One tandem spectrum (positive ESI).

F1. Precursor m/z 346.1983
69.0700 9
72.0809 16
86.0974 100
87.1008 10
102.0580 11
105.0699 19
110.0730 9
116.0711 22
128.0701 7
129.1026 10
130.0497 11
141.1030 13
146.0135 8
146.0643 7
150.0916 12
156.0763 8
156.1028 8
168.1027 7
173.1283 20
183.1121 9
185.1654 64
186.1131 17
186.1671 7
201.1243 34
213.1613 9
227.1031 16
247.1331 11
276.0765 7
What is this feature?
Ion C15H28N3O6+, likely [M+H]+ of C15H27N3O6; structure open. RT = 50 s.
Peak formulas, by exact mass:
m/z 247.1331 C13H17N3O2+•
m/z 227.1031 C10H15N2O4+
m/z 213.1613 C11H21N2O2+
m/z 201.1243 C9H17N2O3+
m/z 186.1131 C9H16NO3+
m/z 185.1654 C10H21N2O+
m/z 183.1121 C9H15N2O2+
m/z 173.1283 C8H17N2O2+
m/z 168.1027 C9H14NO2+
m/z 156.1028 C8H14NO2+
m/z 156.0763 C6H10N3O2+
m/z 150.0916 C9H12NO+
m/z 141.1030 C7H13N2O+
m/z 130.0497 C5H8NO3+
m/z 129.1026 C6H13N2O+
m/z 128.0701 C6H10NO2+
m/z 116.0711 C5H10NO2+
m/z 105.0699 C8H9+
m/z 86.0974 C5H12N+
m/z 72.0809 C4H10N+
m/z 69.0700 C5H9+

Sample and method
Organism: Mus musculus
MS platform: maXis
Preparation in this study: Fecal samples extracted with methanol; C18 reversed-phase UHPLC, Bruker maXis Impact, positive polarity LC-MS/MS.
Material: feces
Method: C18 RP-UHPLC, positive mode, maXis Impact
Extract: methanol
Title: SEED Mouse Fecal
Tags: mouse, fecal, SEED
Repository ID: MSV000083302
